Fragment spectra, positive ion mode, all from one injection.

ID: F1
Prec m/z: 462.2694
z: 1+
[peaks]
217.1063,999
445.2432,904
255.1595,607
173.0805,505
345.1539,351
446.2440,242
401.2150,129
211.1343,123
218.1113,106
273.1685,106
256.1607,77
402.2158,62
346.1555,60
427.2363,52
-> Ion C22H40NO9+, likely [M+NH4]+ of C22H36O9; structure open. Likely class: Carboxylic acids and derivatives. Confidence 0.94. It comes off at 5.8 min.
Peak formulas, by exact mass: 173.0805 = C8H13O4+; 217.1063 = C10H17O5+; 255.1595 = C14H23O4+; 273.1685 = C14H25O5+ loss of C8H15NO4; 345.1539 = C16H25O8+ loss of C6H15NO; 401.2150 = C20H33O8+ loss of C2H7NO; 445.2432 = C22H37O9+ loss of NH3

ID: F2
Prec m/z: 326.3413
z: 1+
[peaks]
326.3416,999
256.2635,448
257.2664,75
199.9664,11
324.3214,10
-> Ion C21H44NO+, likely [M+H]+ of C21H43NO; structure open. Confidence 0.99. It comes off at 9.1 min.
Peak formulas, by exact mass: 256.2635 = C16H34NO+ loss of C5H10; 326.3416 = C21H44NO+ (precursor)

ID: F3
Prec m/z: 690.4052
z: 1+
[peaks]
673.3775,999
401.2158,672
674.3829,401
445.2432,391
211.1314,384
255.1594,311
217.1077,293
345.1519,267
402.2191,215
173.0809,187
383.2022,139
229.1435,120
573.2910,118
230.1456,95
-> Composition C34H60NO13+; not identified further. Confidence 0.97. It comes off at 7.1 min.
Peak formulas, by exact mass: 173.0809 = C8H13O4+; 217.1077 = C10H17O5+; 229.1435 = C12H21O4+; 255.1594 = C14H23O4+; 345.1519 = C26H19N+•; 401.2158 = C20H33O8+; 445.2432 = C22H37O9+; 573.2910 = C28H45O12+ loss of C6H15NO; 673.3775 = C34H57O13+ loss of NH3

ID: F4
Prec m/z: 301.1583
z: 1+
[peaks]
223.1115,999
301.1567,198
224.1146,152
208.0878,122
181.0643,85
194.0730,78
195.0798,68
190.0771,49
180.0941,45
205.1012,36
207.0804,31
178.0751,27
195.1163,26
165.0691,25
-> Composition C22H21O+; not identified further. Confidence 0.96. It comes off at 8.2 min.
Peak formulas, by exact mass: 181.0643 = C13H9O+ loss of C9H12; 195.0798 = C14H11O+ loss of C8H10; 208.0878 = C15H12O+•; 223.1115 = C16H15O+ loss of C6H6; 301.1567 = C22H21O+ (precursor)

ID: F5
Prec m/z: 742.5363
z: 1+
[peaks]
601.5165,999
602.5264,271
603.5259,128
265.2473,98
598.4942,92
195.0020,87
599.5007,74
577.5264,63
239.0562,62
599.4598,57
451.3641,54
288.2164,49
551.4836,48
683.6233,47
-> Level 3: PE 36:3 | C41H76NO8P | [M+H]+. It comes off at 8.9 min.
Peak formulas, by exact mass: 288.2164 = C15H30NO4+; 551.4836 = C38H63O2+ loss of C3H14NO6P; 598.4942 = C35H69NO4P+ loss of C6H8O4; 599.4598 = C38H64O3P+ loss of C3H13NO5; 599.5007 = C39H67O4+ loss of C2H10NO4P; 601.5165 = C39H69O4+ loss of C2H8NO4P; 602.5264 = C35H73NO4P+ loss of C6H4O4

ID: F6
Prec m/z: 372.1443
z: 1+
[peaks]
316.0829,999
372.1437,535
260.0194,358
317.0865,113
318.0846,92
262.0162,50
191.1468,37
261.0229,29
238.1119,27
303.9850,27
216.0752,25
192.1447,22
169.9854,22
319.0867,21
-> Ion C21H26NOS2+, likely [M+H]+ of C21H25NOS2; structure open. Confidence 0.92. It comes off at 8.3 min.
Peak formulas, by exact mass: 260.0194 = C13H10NOS2+ loss of C8H16; 316.0829 = C17H18NOS2+ loss of C4H8; 372.1437 = C21H26NOS2+ (precursor)
Chance of each structure for C21H25NOS2 [M+H]+: CC(C)(C)c1cc(Sc2nc3ccccc3s2)cc(C(C)(C)C)c1O (in silico): 0.19; CC(C)(C)c1cc(Sc2nc3ccccc3s2)c(O)c(C(C)(C)C)c1 (in silico): 0.04; not listed: 0.77

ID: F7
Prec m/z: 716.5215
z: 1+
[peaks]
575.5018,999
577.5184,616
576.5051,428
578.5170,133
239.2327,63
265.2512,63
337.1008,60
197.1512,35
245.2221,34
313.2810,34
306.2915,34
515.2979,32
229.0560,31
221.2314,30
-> [M+H]+ of PE 34:2, C39H74NO8P (rule-based lipid annotation). It comes off at 8.3 min.
Peak formulas, by exact mass: 265.2512 = C18H33O+; 575.5018 = C37H67O4+ loss of C2H8NO4P; 577.5184 = C37H69O4+ loss of C2H6NO4P

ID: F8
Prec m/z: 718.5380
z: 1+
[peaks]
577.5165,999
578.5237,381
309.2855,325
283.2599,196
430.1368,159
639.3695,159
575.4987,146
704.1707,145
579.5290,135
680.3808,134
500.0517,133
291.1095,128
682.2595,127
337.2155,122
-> [M+H]+ of PE 34:1, C39H76NO8P (rule-based lipid annotation). It comes off at 7.6 min.
Peak formulas, by exact mass: 337.2155 = C23H29O2+; 577.5165 = C37H69O4+ loss of C2H8NO4P

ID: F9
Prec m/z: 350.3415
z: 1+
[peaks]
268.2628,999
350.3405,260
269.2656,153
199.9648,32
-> Composition C23H44NO+; not identified further. Confidence 0.98. It comes off at 9.2 min.
Peak formulas, by exact mass: 268.2628 = C17H34NO+ loss of C6H10; 350.3405 = C23H44NO+ (precursor)

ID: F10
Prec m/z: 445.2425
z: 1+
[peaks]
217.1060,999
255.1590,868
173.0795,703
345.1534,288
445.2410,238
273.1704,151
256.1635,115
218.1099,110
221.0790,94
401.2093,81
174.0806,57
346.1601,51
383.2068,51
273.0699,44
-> Composition C22H37O9+; not identified further. Another ion of the same compound would help confirm this. Confidence 0.92. It comes off at 5.8 min.
Peak formulas, by exact mass: 217.1060 = C10H17O5+; 255.1590 = C14H23O4+ loss of C8H14O5; 273.1704 = C14H25O5+ loss of C8H12O4; 345.1534 = C16H25O8+ loss of C6H12O; 383.2068 = C20H31O7+ loss of C2H6O2; 445.2410 = C22H37O9+ (precursor)

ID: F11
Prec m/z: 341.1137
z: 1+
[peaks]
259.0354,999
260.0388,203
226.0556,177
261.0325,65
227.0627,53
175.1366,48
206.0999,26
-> Ion C19H21N2S2+, likely [M+H]+ of C19H20N2S2; structure open. Likely class: Benzothiazoles. Confidence 0.98. It comes off at 8.1 min.
Peak formulas, by exact mass: 226.0556 = C13H10N2S+•; 227.0627 = C13H11N2S+ loss of C6H10S; 259.0354 = C13H11N2S2+ loss of C6H10

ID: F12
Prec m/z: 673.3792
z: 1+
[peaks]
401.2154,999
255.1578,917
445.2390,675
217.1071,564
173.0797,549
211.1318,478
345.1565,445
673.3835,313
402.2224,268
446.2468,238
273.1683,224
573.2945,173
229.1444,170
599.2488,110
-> Composition C34H57O13+; not identified further. Another ion of the same compound would help confirm this. Confidence 0.94. It comes off at 7.1 min.
Peak formulas, by exact mass: 173.0797 = C8H13O4+; 211.1318 = C12H19O3+; 217.1071 = C10H17O5+; 255.1578 = C14H23O4+; 273.1683 = C14H25O5+; 401.2154 = C20H33O8+; 673.3835 = C34H57O13+ (precursor)

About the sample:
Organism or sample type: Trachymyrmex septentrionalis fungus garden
MS platform: maXis
Study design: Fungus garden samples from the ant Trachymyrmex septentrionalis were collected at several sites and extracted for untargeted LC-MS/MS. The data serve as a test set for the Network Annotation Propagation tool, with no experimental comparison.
Method: C18 reversed phase, ESI, maXis Q-TOF
Material: fungus garden
Extract: dichloromethane/methanol
Study: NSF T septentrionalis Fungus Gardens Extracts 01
